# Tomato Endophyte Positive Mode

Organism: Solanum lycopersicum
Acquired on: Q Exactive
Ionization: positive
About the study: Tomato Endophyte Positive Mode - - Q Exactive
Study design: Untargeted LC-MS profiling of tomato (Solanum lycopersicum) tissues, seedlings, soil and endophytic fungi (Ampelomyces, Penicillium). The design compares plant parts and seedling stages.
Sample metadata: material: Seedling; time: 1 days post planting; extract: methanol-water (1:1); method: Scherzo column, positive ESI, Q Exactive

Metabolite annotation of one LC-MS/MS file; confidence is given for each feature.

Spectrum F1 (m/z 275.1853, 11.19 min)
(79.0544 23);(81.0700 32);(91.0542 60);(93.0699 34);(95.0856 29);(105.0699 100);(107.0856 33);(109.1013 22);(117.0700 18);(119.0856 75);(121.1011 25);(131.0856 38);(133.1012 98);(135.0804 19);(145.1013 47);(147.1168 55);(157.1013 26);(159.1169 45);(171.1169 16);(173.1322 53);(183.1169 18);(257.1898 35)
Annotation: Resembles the [M+H]+ spectrum of a known compound (CC1C2=CC(=O)OC2(O)CC2C1C(O)CC1C(C)(CO)CCCC21C, m/z 351.2166); the precursor differs by -C6H4. Likely C14H26O5, observed as [M+H]+. Treat the relationship as a lead only.
Assigned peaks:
m/z 79.0544 C6H7+
m/z 81.0700 C6H9+
m/z 91.0542 C7H7+
m/z 93.0699 C7H9+
m/z 95.0856 C7H11+
m/z 105.0699 C8H9+
m/z 107.0856 C8H11+
m/z 109.1013 C8H13+
m/z 117.0700 C9H9+
m/z 119.0856 C9H11+
m/z 121.1011 C9H13+
m/z 131.0856 C10H11+
m/z 133.1012 C10H13+
m/z 135.0804 C9H11O+
m/z 145.1013 C11H13+
m/z 147.1168 C11H15+
m/z 157.1013 C12H13+
m/z 159.1169 C12H15+
m/z 171.1169 C13H15+
m/z 173.1322 C13H17+

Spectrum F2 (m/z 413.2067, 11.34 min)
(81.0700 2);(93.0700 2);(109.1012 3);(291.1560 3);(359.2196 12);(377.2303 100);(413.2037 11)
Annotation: Likely formula C20H35ClO5 ([M+Na]+, ion C20H35ClNaO5+).
Possible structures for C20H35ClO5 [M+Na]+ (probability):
CCCCC(O)C(O)C=CC1C(O)CC(Cl)C1CCCCCCC(=O)O (in silico) 13%
CC(O)CCCC(O)C=CC1C(O)CC(Cl)C1CCCCCCC(=O)O 5%
other 82%
Assigned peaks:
m/z 377.2303 C20H34NaO5+ (HCl lost)
m/z 413.2037 C20H35ClNaO5+ precursor

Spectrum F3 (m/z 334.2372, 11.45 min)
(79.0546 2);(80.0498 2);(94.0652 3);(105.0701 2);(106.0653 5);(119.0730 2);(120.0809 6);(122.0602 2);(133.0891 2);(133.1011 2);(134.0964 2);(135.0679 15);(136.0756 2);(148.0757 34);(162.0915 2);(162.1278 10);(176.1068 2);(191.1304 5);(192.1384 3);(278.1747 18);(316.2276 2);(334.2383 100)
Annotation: Likely formula C20H31NO3 ([M+H]+, ion C20H32NO3+).
Assigned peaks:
m/z 79.0546 C6H7+
m/z 80.0498 C5H6N+
m/z 94.0652 C6H8N+
m/z 105.0701 C8H9+
m/z 106.0653 C7H8N+
m/z 120.0809 C8H10N+
m/z 122.0602 C7H8NO+
m/z 133.1011 C10H13+
m/z 134.0964 C9H12N+
m/z 135.0679 C8H9NO+•
m/z 136.0756 C8H10NO+
m/z 148.0757 C9H10NO+
m/z 162.0915 C10H12NO+
m/z 162.1278 C11H16N+
m/z 176.1068 C11H14NO+
m/z 191.1304 C12H17NO+•
m/z 192.1384 C12H18NO+
m/z 278.1747 C16H24NO3+ (C4H8 lost)
m/z 316.2276 C20H30NO2+ (H2O lost)
m/z 334.2383 C20H32NO3+ precursor
